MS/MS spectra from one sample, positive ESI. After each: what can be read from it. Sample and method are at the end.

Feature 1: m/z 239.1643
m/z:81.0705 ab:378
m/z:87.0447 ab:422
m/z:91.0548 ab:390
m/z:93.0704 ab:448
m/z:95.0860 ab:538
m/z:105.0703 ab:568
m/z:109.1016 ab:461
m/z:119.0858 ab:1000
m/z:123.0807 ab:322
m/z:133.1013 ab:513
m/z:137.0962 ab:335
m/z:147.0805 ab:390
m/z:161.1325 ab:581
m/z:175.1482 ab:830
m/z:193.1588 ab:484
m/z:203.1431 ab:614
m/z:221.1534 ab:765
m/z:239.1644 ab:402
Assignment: Ion formula C14H23O3+; adduct and structure open. RT 5.5 min.
Peak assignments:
- m/z 239.1644 C14H23O3+ precursor
- m/z 221.1534 C14H21O2+
- m/z 203.1431 C14H19O+
- m/z 193.1588 C13H21O+
- m/z 175.1482 C13H19+
- m/z 161.1325 C12H17+
- m/z 137.0962 C9H13O+
- m/z 133.1013 C10H13+
- m/z 123.0807 C8H11O+
- m/z 119.0858 C9H11+
- m/z 109.1016 C8H13+
- m/z 105.0703 C8H9+
- m/z 95.0860 C7H11+
- m/z 93.0704 C7H9+
- m/z 91.0548 C7H7+
- m/z 87.0447 C4H7O2+
- m/z 81.0705 C6H9+

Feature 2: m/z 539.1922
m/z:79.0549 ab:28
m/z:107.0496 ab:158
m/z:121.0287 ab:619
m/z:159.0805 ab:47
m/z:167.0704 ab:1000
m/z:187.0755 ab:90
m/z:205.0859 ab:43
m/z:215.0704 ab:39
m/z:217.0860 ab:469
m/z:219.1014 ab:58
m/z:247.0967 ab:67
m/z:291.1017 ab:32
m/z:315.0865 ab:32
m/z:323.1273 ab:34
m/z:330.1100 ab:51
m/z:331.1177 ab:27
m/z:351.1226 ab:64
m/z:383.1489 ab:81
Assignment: Likely formula C29H30O10 ([M+H]+, ion C29H31O10+). RT 5.5 min.
Peak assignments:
- m/z 383.1489 C22H23O6+
- m/z 351.1226 C21H19O5+
- m/z 247.0967 C14H15O4+
- m/z 219.1014 C13H15O3+
- m/z 217.0860 C13H13O3+
- m/z 205.0859 C12H13O3+
- m/z 187.0755 C12H11O2+
- m/z 167.0704 C9H11O3+
- m/z 159.0805 C11H11O+
- m/z 121.0287 C7H5O2+
- m/z 107.0496 C7H7O+

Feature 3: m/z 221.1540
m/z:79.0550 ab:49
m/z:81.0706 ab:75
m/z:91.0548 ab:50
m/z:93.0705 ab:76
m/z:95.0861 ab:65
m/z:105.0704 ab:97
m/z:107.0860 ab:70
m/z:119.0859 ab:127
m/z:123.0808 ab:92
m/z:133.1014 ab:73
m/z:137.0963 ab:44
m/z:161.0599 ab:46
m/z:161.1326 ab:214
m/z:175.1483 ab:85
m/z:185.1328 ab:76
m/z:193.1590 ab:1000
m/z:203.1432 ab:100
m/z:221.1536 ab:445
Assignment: Ion formula C14H21O2+; adduct and structure open. RT 5.3 min.
Peak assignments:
- m/z 221.1536 C14H21O2+ precursor
- m/z 203.1432 C14H19O+
- m/z 193.1590 C13H21O+
- m/z 185.1328 C14H17+
- m/z 175.1483 C13H19+
- m/z 161.1326 C12H17+
- m/z 137.0963 C9H13O+
- m/z 133.1014 C10H13+
- m/z 123.0808 C8H11O+
- m/z 119.0859 C9H11+
- m/z 107.0860 C8H11+
- m/z 105.0704 C8H9+
- m/z 95.0861 C7H11+
- m/z 93.0705 C7H9+
- m/z 91.0548 C7H7+
- m/z 81.0706 C6H9+
- m/z 79.0550 C6H7+

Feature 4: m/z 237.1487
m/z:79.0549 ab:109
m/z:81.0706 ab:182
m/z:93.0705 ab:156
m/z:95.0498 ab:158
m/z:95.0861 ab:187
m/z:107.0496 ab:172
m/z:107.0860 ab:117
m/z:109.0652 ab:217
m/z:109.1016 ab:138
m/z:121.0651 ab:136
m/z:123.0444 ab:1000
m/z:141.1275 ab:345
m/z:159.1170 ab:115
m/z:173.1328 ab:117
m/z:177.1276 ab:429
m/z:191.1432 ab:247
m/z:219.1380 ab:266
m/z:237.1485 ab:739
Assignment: Ion formula C14H21O3+; adduct and structure open. RT 5.3 min.
Peak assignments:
- m/z 237.1485 C14H21O3+ precursor
- m/z 219.1380 C14H19O2+
- m/z 191.1432 C13H19O+
- m/z 177.1276 C12H17O+
- m/z 173.1328 C13H17+
- m/z 159.1170 C12H15+
- m/z 141.1275 C9H17O+
- m/z 123.0444 C7H7O2+
- m/z 121.0651 C8H9O+
- m/z 109.1016 C8H13+
- m/z 109.0652 C7H9O+
- m/z 107.0860 C8H11+
- m/z 107.0496 C7H7O+
- m/z 95.0861 C7H11+
- m/z 95.0498 C6H7O+
- m/z 93.0705 C7H9+
- m/z 81.0706 C6H9+
- m/z 79.0549 C6H7+

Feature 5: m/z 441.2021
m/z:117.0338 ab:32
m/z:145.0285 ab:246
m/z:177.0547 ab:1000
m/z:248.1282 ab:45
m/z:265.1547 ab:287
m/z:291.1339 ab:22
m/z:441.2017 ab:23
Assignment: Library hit: Diferuloyl putrescine; C24H28N2O6; [M+H]+; COc1cc(C=CC(=O)NCCCCNC(=O)C=Cc2ccc(O)c(OC)c2)ccc1O. Class: Phenols. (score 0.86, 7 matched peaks). RT 5.4 min.
Peak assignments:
- m/z 441.2017 C24H29N2O6+ precursor
- m/z 291.1339 C15H19N2O4+
- m/z 265.1547 C14H21N2O3+
- m/z 248.1282 C14H18NO3+
- m/z 177.0547 C10H9O3+ feruloyl acylium
- m/z 145.0285 C9H5O2+
- m/z 117.0338 C8H5O+

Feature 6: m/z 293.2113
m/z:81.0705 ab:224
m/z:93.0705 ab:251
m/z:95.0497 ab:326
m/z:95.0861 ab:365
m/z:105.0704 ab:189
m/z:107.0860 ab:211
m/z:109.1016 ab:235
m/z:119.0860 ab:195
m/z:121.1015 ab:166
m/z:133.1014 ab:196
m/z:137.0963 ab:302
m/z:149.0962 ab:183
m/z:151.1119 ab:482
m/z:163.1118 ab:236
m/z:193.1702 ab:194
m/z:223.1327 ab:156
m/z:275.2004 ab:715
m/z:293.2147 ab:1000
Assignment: Unknown. RT 5.5 min.

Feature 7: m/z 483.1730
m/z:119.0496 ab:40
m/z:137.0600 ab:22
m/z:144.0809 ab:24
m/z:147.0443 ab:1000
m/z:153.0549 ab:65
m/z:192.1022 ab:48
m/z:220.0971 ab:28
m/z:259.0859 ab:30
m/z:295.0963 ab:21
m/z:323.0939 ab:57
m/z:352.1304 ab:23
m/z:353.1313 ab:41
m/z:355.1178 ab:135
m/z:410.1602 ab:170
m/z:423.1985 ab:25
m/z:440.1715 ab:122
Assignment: No confident match or formula. RT 5.3 min.

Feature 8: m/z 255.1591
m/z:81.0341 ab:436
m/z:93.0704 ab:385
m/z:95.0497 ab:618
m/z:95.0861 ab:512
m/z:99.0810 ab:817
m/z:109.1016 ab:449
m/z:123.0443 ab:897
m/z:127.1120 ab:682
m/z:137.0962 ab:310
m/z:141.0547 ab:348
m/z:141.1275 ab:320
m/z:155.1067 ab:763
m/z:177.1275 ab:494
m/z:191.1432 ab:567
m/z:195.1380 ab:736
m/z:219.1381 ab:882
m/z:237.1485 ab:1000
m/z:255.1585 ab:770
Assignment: Ion formula C14H23O4+; adduct and structure open. RT 5.3 min.
Peak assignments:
- m/z 255.1585 C14H23O4+ precursor
- m/z 237.1485 C14H21O3+
- m/z 219.1381 C14H19O2+
- m/z 195.1380 C12H19O2+
- m/z 191.1432 C13H19O+
- m/z 177.1275 C12H17O+
- m/z 155.1067 C9H15O2+
- m/z 141.1275 C9H17O+
- m/z 141.0547 C7H9O3+
- m/z 137.0962 C9H13O+
- m/z 127.1120 C8H15O+
- m/z 123.0443 C7H7O2+
- m/z 109.1016 C8H13+
- m/z 99.0810 C6H11O+
- m/z 95.0861 C7H11+
- m/z 95.0497 C6H7O+
- m/z 93.0704 C7H9+
- m/z 81.0341 C5H5O+

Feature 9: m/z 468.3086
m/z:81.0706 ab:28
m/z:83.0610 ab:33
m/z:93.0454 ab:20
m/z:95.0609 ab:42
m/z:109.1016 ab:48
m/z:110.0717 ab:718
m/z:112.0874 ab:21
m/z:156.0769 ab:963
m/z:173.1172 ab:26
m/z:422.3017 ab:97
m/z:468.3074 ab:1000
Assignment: Likely formula C24H41N3O6 ([M+H]+, ion C24H42N3O6+). Class: Carboxylic acids and derivatives. RT 5.4 min.
Peak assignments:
- m/z 468.3074 C24H42N3O6+ precursor
- m/z 422.3017 C23H40N3O4+
- m/z 156.0769 C6H10N3O2+
- m/z 110.0717 C5H8N3+
- m/z 109.1016 C8H13+
- m/z 95.0609 C5H7N2+

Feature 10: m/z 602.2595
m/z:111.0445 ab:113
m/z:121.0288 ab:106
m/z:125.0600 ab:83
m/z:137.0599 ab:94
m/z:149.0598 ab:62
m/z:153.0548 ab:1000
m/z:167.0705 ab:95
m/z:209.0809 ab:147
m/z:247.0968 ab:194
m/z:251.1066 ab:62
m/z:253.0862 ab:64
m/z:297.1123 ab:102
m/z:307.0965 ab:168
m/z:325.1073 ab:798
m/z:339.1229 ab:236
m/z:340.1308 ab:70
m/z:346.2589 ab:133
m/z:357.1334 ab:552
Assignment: Likely formula C31H36O11 ([M+NH4]+, ion C31H40NO11+). RT 5.4 min.
Peak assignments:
- m/z 357.1334 C20H21O6+
- m/z 339.1229 C20H19O5+
- m/z 325.1073 C19H17O5+
- m/z 307.0965 C19H15O4+
- m/z 297.1123 C18H17O4+
- m/z 253.0862 C16H13O3+
- m/z 251.1066 C17H15O2+
- m/z 247.0968 C14H15O4+
- m/z 209.0809 C11H13O4+
- m/z 167.0705 C9H11O3+
- m/z 153.0548 C8H9O3+
- m/z 149.0598 C9H9O2+
- m/z 137.0599 C8H9O2+
- m/z 125.0600 C7H9O2+
- m/z 121.0288 C7H5O2+
- m/z 111.0445 C6H7O2+
Structure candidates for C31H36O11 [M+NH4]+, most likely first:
- buddlenol B, COc1cc(C(O)C(CO)Oc2c(OC)cc(C3Oc4c(OC)cc(C=CCO)cc4C3CO)cc2OC)ccc1O (19%)
- COC1=CC2(C=C(OC)C1=O)C(CO)C(c1ccc(O)c(OC)c1)OC2C(CO)Oc1ccc(C=CCO)cc1OC (4%)
- Hedyotol C, COc1cc(C(O)C(CO)Oc2c(OC)cc(C3OCC4C(c5ccc(O)c(OC)c5)OCC34)cc2OC)ccc1O (4%)
- none of these (73%)

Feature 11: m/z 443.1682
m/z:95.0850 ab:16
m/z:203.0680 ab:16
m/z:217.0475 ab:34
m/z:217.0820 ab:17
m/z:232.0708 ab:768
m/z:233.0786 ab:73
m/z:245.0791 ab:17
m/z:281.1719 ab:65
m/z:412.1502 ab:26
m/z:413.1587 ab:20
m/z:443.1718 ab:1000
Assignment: Not annotated. RT 5.5 min.

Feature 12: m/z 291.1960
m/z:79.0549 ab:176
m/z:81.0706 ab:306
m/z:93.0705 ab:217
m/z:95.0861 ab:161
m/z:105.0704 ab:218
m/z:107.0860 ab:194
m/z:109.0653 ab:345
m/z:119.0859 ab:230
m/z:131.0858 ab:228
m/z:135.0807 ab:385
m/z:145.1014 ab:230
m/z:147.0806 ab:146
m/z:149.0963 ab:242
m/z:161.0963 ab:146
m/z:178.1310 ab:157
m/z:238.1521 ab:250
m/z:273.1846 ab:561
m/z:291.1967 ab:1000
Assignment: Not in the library, but it fragments like 8-[3-oxo-2-[(E)-pent-2-enyl]cyclopenten-1-yl]octanoic acid (CCC=CCC1=C(CCCCCCCC(=O)O)CCC1=O) offset by -2.0157 = -H2. Ion C18H27O3+, neutral C18H26O3. The scaffold is a hypothesis. RT 5.3 min.
Peak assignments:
- m/z 291.1967 C18H27O3+ precursor
- m/z 273.1846 C18H25O2+
- m/z 161.0963 C11H13O+
- m/z 149.0963 C10H13O+
- m/z 147.0806 C10H11O+
- m/z 145.1014 C11H13+
- m/z 135.0807 C9H11O+
- m/z 131.0858 C10H11+
- m/z 119.0859 C9H11+
- m/z 109.0653 C7H9O+
- m/z 107.0860 C8H11+
- m/z 105.0704 C8H9+
- m/z 95.0861 C7H11+
- m/z 93.0705 C7H9+
- m/z 81.0706 C6H9+
- m/z 79.0549 C6H7+

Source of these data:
Sample origin: Mus musculus
Acquired on: Q Exactive
Study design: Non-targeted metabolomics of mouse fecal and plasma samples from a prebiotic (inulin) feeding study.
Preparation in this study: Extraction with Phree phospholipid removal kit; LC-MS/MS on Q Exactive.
Extract: Phree phospholipid removal kit
Treatment: inulin prebiotic
Title: Plasma and Fecal Samples
